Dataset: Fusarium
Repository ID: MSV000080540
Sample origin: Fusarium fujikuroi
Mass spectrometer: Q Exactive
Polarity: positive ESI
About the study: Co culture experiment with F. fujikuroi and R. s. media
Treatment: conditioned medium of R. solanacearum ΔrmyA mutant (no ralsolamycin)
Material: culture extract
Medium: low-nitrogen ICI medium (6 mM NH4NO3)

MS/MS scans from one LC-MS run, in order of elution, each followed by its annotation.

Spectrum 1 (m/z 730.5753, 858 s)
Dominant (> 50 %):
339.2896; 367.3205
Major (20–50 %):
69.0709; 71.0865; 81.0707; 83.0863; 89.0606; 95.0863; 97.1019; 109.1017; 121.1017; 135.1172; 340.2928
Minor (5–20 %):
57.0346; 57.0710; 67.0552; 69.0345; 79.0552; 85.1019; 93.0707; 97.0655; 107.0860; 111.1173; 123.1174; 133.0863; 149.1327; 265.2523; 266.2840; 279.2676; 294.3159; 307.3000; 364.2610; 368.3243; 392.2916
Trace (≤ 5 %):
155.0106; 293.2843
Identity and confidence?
Composition C41H81NO7P+; not identified further. Class: Glycerophospholipids. Confidence 1.00.
Peaks: 367.3205 C23H43O3+ | 364.2610 C18H39NO4P+ | 339.2896 C21H39O3+ | 307.3000 C21H39O+ | 294.3159 C20H40N+ | 293.2843 C20H37O+ | 266.2840 C18H36N+ | 155.0106 C3H8O5P+ | 149.1327 C11H17+ | 135.1172 C10H15+ | 123.1174 C9H15+ | 121.1017 C9H13+ | 111.1173 C8H15+ | 109.1017 C8H13+ | 107.0860 C8H11+ | 97.1019 C7H13+ | 97.0655 C6H9O+ | 95.0863 C7H11+ | 93.0707 C7H9+ | 85.1019 C6H13+ | 83.0863 C6H11+ | 81.0707 C6H9+ | 79.0552 C6H7+ | 71.0865 C5H11+ | 69.0709 C5H9+ | 69.0345 C4H5O+ | 67.0552 C5H7+ | 57.0710 C4H9+ | 57.0346 C3H5O+

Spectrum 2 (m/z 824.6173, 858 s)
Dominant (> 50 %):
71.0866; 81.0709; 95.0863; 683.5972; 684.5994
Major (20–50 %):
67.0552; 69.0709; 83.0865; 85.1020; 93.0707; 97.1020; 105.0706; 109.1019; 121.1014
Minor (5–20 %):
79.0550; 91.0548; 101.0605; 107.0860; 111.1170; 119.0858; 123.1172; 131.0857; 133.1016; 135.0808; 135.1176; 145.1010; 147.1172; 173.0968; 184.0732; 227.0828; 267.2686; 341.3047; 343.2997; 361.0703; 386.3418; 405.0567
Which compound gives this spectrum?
Composition C47H87NO8P+; not identified further. Confidence 0.99.
Peaks: 683.5972 C45H79O4+ | 386.3418 C26H44NO+ | 343.2997 C24H39O+ | 341.3047 C21H41O3+ | 267.2686 C18H35O+ | 184.0732 C5H15NO4P+ | 173.0968 C12H13O+ | 147.1172 C11H15+ | 145.1010 C11H13+ | 135.1176 C10H15+ | 135.0808 C9H11O+ | 133.1016 C10H13+ | 131.0857 C10H11+ | 123.1172 C9H15+ | 121.1014 C9H13+ | 119.0858 C9H11+ | 111.1170 C8H15+ | 109.1019 C8H13+ | 107.0860 C8H11+ | 105.0706 C8H9+ | 101.0605 C5H9O2+ | 97.1020 C7H13+ | 95.0863 C7H11+ | 93.0707 C7H9+ | 91.0548 C7H7+ | 85.1020 C6H13+ | 83.0865 C6H11+ | 81.0709 C6H9+ | 79.0550 C6H7+ | 71.0866 C5H11+ | 69.0709 C5H9+ | 67.0552 C5H7+

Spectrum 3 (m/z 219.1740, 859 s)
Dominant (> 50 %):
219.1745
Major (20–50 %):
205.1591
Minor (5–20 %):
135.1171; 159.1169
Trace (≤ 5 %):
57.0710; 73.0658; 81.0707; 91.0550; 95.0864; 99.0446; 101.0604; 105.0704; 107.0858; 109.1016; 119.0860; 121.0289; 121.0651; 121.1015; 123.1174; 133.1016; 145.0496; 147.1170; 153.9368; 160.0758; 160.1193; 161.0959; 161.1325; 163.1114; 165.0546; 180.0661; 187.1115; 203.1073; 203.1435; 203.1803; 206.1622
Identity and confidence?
Composition C15H23O+; not identified further. Confidence 1.00.
Peaks: 219.1745 C15H23O+ precursor | 205.1591 C14H21O+ (loss of CH2) | 203.1435 C14H19O+ (loss of CH4) | 161.1325 C12H17+ (loss of C3H6O) | 161.0959 C11H13O+ (loss of C4H10) | 159.1169 C12H15+ (loss of C3H8O) | 147.1170 C11H15+ (loss of C4H8O) | 135.1171 C10H15+ (loss of C5H8O) | 133.1016 C10H13+ (loss of C5H10O) | 123.1174 C9H15+ (loss of C6H8O) | 121.1015 C9H13+ (loss of C6H10O) | 121.0651 C8H9O+ (loss of C7H14) | 119.0860 C9H11+ | 109.1016 C8H13+ | 107.0858 C8H11+ | 105.0704 C8H9+ | 95.0864 C7H11+ | 73.0658 C4H9O+ | 57.0710 C4H9+
Structure candidates for C15H24O2 [M+H-H2O]+, most likely first: 2,6-di-tert-butyl-4-methoxyphenol, COc1cc(C(C)(C)C)c(O)c(C(C)(C)C)c1: 0.12 | 3,5-Di-tert-butyl-4-hydroxybenzyl alcohol, CC(C)(C)c1cc(CO)cc(C(C)(C)C)c1O: 0.10 | other: 0.78

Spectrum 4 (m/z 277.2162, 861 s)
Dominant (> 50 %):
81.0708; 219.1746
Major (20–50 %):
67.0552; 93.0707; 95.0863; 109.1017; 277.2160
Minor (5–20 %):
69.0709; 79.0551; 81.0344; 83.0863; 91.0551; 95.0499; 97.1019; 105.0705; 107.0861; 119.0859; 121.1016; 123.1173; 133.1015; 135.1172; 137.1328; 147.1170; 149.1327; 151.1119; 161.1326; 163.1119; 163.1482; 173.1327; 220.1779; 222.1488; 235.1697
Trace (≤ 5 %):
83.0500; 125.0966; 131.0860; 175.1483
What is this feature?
Composition C18H29O2+; not identified further. Confidence 1.00.
Peaks: 277.2160 C18H29O2+ precursor | 235.1697 C15H23O2+ (loss of C3H6) | 219.1746 C15H23O+ (loss of C3H6O) | 175.1483 C13H19+ | 173.1327 C13H17+ | 163.1482 C12H19+ | 163.1119 C11H15O+ | 161.1326 C12H17+ | 151.1119 C10H15O+ | 149.1327 C11H17+ | 147.1170 C11H15+ | 137.1328 C10H17+ | 135.1172 C10H15+ | 133.1015 C10H13+ | 131.0860 C10H11+ | 125.0966 C8H13O+ | 123.1173 C9H15+ | 121.1016 C9H13+ | 119.0859 C9H11+ | 109.1017 C8H13+ | 107.0861 C8H11+ | 105.0705 C8H9+ | 97.1019 C7H13+ | 95.0863 C7H11+ | 95.0499 C6H7O+ | 93.0707 C7H9+ | 91.0551 C7H7+ | 83.0863 C6H11+ | 83.0500 C5H7O+ | 81.0708 C6H9+ | 81.0344 C5H5O+ | 79.0551 C6H7+ | 69.0709 C5H9+ | 67.0552 C5H7+

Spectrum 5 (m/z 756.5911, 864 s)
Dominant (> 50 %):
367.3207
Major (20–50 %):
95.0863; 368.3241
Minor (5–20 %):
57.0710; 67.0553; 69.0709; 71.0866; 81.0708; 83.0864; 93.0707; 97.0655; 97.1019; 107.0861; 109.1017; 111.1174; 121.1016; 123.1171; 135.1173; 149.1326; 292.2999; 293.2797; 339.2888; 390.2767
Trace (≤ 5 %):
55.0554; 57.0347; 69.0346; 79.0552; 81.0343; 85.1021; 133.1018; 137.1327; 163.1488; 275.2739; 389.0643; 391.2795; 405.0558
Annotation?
Likely formula C43H82NO7P ([M+H]+, ion C43H83NO7P+). Confidence 0.98.
Peaks: 390.2767 C20H41NO4P+ | 367.3207 C23H43O3+ | 292.2999 C20H38N+ | 149.1326 C11H17+ | 135.1173 C10H15+ | 123.1171 C9H15+ | 121.1016 C9H13+ | 111.1174 C8H15+ | 109.1017 C8H13+ | 107.0861 C8H11+ | 97.1019 C7H13+ | 97.0655 C6H9O+ | 95.0863 C7H11+ | 93.0707 C7H9+ | 85.1021 C6H13+ | 83.0864 C6H11+ | 81.0708 C6H9+ | 79.0552 C6H7+ | 71.0866 C5H11+ | 69.0709 C5H9+ | 69.0346 C4H5O+ | 67.0553 C5H7+ | 57.0710 C4H9+

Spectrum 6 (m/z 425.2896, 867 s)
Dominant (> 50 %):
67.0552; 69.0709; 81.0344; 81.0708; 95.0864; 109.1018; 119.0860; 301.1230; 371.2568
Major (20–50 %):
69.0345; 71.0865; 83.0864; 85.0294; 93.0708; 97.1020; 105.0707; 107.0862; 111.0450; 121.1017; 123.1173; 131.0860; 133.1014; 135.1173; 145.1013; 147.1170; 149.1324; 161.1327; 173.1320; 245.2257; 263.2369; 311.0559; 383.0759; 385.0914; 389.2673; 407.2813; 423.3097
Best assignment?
Likely formula C24H40O6 ([M+H]+, ion C24H41O6+). Confidence 0.84.
Peaks: 407.2813 C24H39O5+ (loss of H2O) | 263.2369 C18H31O+ | 161.1327 C12H17+ | 149.1324 C11H17+ | 147.1170 C11H15+ | 145.1013 C11H13+ | 135.1173 C10H15+ | 133.1014 C10H13+ | 131.0860 C10H11+ | 123.1173 C9H15+ | 121.1017 C9H13+ | 119.0860 C9H11+ | 111.0450 C6H7O2+ | 109.1018 C8H13+ | 107.0862 C8H11+ | 105.0707 C8H9+ | 97.1020 C7H13+ | 95.0864 C7H11+ | 93.0708 C7H9+ | 85.0294 C4H5O2+ | 83.0864 C6H11+ | 81.0708 C6H9+ | 81.0344 C5H5O+ | 71.0865 C5H11+ | 69.0709 C5H9+ | 69.0345 C4H5O+ | 67.0552 C5H7+

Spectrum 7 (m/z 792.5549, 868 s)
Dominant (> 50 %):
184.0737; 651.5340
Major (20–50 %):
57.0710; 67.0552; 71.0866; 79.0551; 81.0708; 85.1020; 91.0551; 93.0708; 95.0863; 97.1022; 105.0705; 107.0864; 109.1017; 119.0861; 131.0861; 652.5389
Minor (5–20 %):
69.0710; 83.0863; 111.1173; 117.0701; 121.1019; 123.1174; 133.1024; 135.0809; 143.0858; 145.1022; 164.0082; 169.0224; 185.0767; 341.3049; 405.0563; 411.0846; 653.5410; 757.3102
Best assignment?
Composition C45H79NO8P+; not identified further. Class: Glycerophospholipids. Confidence 1.00.
Peaks: 341.3049 C21H41O3+ | 184.0737 C5H15NO4P+ | 145.1022 C11H13+ | 143.0858 C11H11+ | 135.0809 C9H11O+ | 133.1024 C10H13+ | 131.0861 C10H11+ | 123.1174 C9H15+ | 121.1019 C9H13+ | 119.0861 C9H11+ | 117.0701 C9H9+ | 111.1173 C8H15+ | 109.1017 C8H13+ | 107.0864 C8H11+ | 105.0705 C8H9+ | 97.1022 C7H13+ | 95.0863 C7H11+ | 93.0708 C7H9+ | 91.0551 C7H7+ | 85.1020 C6H13+ | 83.0863 C6H11+ | 81.0708 C6H9+ | 79.0551 C6H7+ | 71.0866 C5H11+ | 69.0710 C5H9+ | 67.0552 C5H7+ | 57.0710 C4H9+

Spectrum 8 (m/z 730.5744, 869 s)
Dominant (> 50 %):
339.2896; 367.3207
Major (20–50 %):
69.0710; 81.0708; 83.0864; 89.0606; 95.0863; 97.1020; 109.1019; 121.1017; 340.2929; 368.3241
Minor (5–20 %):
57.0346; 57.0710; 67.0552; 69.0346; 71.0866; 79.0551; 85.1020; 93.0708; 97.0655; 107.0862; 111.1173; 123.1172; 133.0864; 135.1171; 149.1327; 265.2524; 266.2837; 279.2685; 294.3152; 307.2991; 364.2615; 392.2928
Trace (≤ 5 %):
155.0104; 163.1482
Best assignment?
Composition C41H81NO7P+; not identified further. Class: Glycerophospholipids. Confidence 1.00.
Peaks: 392.2928 C20H43NO4P+ | 367.3207 C23H43O3+ | 364.2615 C18H39NO4P+ | 339.2896 C21H39O3+ | 294.3152 C20H40N+ | 279.2685 C19H35O+ | 265.2524 C18H33O+ | 163.1482 C12H19+ | 155.0104 C3H8O5P+ | 149.1327 C11H17+ | 135.1171 C10H15+ | 123.1172 C9H15+ | 121.1017 C9H13+ | 111.1173 C8H15+ | 109.1019 C8H13+ | 107.0862 C8H11+ | 97.1020 C7H13+ | 97.0655 C6H9O+ | 95.0863 C7H11+ | 93.0708 C7H9+ | 85.1020 C6H13+ | 83.0864 C6H11+ | 81.0708 C6H9+ | 79.0551 C6H7+ | 71.0866 C5H11+ | 69.0710 C5H9+ | 69.0346 C4H5O+ | 67.0552 C5H7+ | 57.0710 C4H9+ | 57.0346 C3H5O+
